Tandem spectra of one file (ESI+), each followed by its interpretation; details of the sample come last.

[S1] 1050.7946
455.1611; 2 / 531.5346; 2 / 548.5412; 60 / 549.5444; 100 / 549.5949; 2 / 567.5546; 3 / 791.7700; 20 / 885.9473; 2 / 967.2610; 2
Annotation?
Unassigned. Eluted at 17.5 min.

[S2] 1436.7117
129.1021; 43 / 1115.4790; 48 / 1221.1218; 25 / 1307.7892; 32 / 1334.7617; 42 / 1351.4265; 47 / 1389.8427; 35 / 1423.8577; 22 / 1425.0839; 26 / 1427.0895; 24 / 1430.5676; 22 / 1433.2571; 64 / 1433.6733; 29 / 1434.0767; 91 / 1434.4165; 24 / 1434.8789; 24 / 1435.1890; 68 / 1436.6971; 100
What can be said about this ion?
Not annotated. Eluted at 17.6 min.

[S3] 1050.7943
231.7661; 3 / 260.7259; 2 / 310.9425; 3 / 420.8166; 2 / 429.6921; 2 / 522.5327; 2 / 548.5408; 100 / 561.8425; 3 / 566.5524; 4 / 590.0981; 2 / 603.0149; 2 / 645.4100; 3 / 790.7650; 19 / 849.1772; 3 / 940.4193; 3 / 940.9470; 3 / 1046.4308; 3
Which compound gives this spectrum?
No confident match or formula. Eluted at 17.1 min.

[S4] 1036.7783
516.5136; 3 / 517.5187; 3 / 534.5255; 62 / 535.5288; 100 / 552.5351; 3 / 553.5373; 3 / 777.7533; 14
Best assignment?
Not annotated. Eluted at 16.2 min.

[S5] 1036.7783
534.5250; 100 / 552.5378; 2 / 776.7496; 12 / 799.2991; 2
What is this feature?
Unassigned. Eluted at 17.2 min.

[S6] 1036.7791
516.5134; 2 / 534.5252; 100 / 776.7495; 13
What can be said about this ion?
No annotation. Eluted at 17.1 min.

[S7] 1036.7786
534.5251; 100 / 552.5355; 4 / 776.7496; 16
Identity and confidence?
No confident match or formula. Eluted at 16.7 min.

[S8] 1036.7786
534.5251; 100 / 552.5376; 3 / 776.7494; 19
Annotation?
No confident match or formula. Eluted at 17.3 min.

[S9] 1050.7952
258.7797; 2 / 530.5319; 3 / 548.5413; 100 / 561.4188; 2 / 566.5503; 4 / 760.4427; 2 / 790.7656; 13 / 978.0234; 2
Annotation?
No annotation. Eluted at 17.1 min.

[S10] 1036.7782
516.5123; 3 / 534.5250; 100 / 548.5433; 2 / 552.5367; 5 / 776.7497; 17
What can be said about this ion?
Unknown. Eluted at 17.4 min.

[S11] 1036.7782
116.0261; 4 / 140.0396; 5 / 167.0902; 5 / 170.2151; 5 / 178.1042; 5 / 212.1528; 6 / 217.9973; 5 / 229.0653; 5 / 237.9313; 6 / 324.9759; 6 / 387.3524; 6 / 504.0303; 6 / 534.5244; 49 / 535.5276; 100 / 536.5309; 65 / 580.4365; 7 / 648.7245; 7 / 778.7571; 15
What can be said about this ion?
Unassigned. Eluted at 16.2 min.

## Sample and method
Organism: Bifidobacterium longum
Mass spectrometer: Orbitrap Fusion Lumos
Preparation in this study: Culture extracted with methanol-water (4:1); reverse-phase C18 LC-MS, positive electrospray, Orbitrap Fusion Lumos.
This injection: material: culture; treatment: cholic acid and deoxycholic acid without GR-7; time: 8 hours; extract: methanol-water (4:1); method: C18 reverse phase, positive ESI, Orbitrap Fusion Lumos
Study: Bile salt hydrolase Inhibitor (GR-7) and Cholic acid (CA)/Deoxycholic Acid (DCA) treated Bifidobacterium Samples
